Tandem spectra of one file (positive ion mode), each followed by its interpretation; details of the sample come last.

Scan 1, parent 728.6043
{236.2386, 15}; {252.2694, 15}; {264.2690, 100} C18H34N+; {265.2724, 36}; {282.2776, 17} C18H36NO+
{530.5317, 11}; {548.5413, 44} C36H70NO2+ (C6H12O6 lost); {549.5432, 20}; {710.5955, 35}; {711.5946, 17}
[M+H]+ of HexCer 18:1;O2/18:0, C42H81NO8 (rule-based lipid annotation). Double-bond positions are not determined. tR 13.2 min.

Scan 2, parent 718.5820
{256.2632, 10} C16H34NO+; {264.2695, 28}; {282.2780, 19} C18H36NO+; {300.2877, 27} C18H38NO2+; {301.2901, 14}
{538.5172, 22} C34H68NO3+ (C6H12O6 lost); {539.5199, 16} C38H67O+ (C2H13NO8 lost); {556.5302, 100} C34H70NO4+ (C6H10O5 lost); {557.5352, 43}; {558.5342, 14}
Lipid HexCer 34:0;O3 (C40H79NO9, [M+H]+); chains and positions are not fixed. Confidence 0.95. tR 11.7 min.

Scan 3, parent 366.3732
{100.0749, 3} C5H10NO+; {112.1123, 3} C7H14N+; {296.3331, 3}; {338.3827, 5}; {348.3625, 9} C24H46N+ (H2O lost)
{349.3629, 2}; {366.3724, 100} C24H48NO+ precursor
Composition C24H48NO+; not identified further. Confidence 0.96. tR 13.3 min.
Chance of each structure for C24H47NO [M+H]+: 2-(diethylamino)-3-tetradecylidenecyclohexan-1-ol, CCCCCCCCCCCCCC=C1CCCC(O)C1N(CC)CC 9% | 9-methyl-3-pentadecyl-9-azabicyclo[3.3.1]nonan-3-ol, CCCCCCCCCCCCCCCC1(O)CC2CCCC(C1)N2C 5% | other 86%

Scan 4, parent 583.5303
{121.1003, 8} C9H13+; {135.1165, 11} C10H15+; {153.1267, 6} C10H17O+; {199.1677, 6} C12H23O2+; {247.2420, 14} C18H31+
{265.2536, 46}; {266.2557, 9}; {283.2638, 100} C18H35O2+; {284.2670, 18}; {547.5096, 7} C36H67O3+ (2 H2O lost)
Likely formula C36H70O5 ([M+H]+, ion C36H71O5+). Confidence 0.98. tR 13.0 min.
Chance of each structure for C36H70O5 [M+H]+: 12-(12-hydroxyoctadecanoyloxy)octadecanoic acid, CCCCCCC(O)CCCCCCCCCCC(=O)OC(CCCCCC)CCCCCCCCCCC(=O)O 13% | 12-(7-hydroxyoctadecanoyloxy)octadecanoic acid, CCCCCCCCCCCC(O)CCCCCC(=O)OC(CCCCCC)CCCCCCCCCCC(=O)O 6% | other 81%

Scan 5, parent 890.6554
{236.2369, 19} C16H30N+; {252.2681, 12} C17H34N+; {264.2685, 100} C18H34N+; {265.2713, 28}; {282.2787, 17} C18H36NO+
{548.5403, 53} C36H70NO2+; {549.5397, 19}; {566.5521, 23} C36H72NO3+; {872.6439, 28} C48H90NO12+ (H2O lost); {873.6459, 10}
Likely formula C48H91NO13 ([M+H]+, ion C48H92NO13+). Class: Sphingolipids. Confidence 0.96. tR 12.6 min.

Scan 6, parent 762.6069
{252.2713, 9}; {264.2689, 26} C18H34N+; {265.2541, 11}; {282.2789, 39} C18H36NO+; {300.2910, 14}
{564.5261, 9}; {582.5438, 20} C36H72NO4+ (C6H12O6 lost); {600.5552, 100} C36H74NO5+ (C6H10O5 lost); {600.6221, 10}; {601.5577, 58}
Likely formula C42H83NO10 ([M+H]+, ion C42H84NO10+). Confidence 0.94. tR 12.3 min.

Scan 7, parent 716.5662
{252.2677, 27} C17H34N+; {253.2700, 7}; {264.2690, 100} C18H34N+; {265.2716, 25}; {282.2780, 15} C18H36NO+
{518.4937, 9}; {536.5027, 29} C34H66NO3+ (C6H12O6 lost); {537.5063, 10}; {698.5576, 45} C40H76NO8+ (H2O lost); {699.5620, 19}
[M+H]+ of C40H77NO9. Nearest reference: HexCer 34:1;O3; the fit is partial. tR 11.9 min.

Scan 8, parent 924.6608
{264.2680, 33} C18H34N+; {282.2794, 73} C18H36NO+; {300.2881, 30} C18H38NO2+; {564.5328, 18} C36H70NO3+; {582.5446, 63} C36H72NO4+
{583.5507, 30}; {584.5568, 14}; {600.5564, 100} C36H74NO5+; {601.5587, 54}; {922.0089, 20}
Likely formula C48H93NO15 ([M+H]+, ion C48H94NO15+). Confidence 0.91. tR 11.8 min.

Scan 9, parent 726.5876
{250.2483, 14}; {262.2524, 100} C18H32N+; {263.2562, 17}; {264.2672, 35} C18H34N+; {282.2805, 14}
{528.5108, 11} C36H66NO+ (C6H14O7 lost); {546.5246, 37} C36H68NO2+ (C6H12O6 lost); {547.5270, 19}; {708.5747, 42} C42H78NO7+ (H2O lost); {709.5770, 23}
HexCer 36:2;O2, C42H79NO8, [M+H]+; hexosylceramide by its class-specific fragments. Only the total of carbons and double bonds is known. tR 12.3 min.

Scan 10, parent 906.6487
{224.2371, 15}; {236.2357, 43}; {252.2665, 21}; {264.2681, 100} C18H34N+; {265.2692, 17}
{546.5203, 15} C36H68NO2+; {564.5348, 55} C36H70NO3+; {565.5389, 34}; {582.5443, 22} C36H72NO4+; {888.6400, 31} C48H90NO13+ (H2O lost)
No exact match. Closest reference: Hex2Cer 34:1;O2 ([M+H]+ 862.6250), shifted by +44.0262 (+C2H4O). Likely C48H91NO14, observed as [M+H]+. Treat the relationship as a lead only. tR 12.3 min.

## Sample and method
Organism: Homo sapiens
Mass spectrometer: maXis
Study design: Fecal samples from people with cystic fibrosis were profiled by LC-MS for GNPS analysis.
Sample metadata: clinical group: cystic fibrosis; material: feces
Project: CF Fecal study
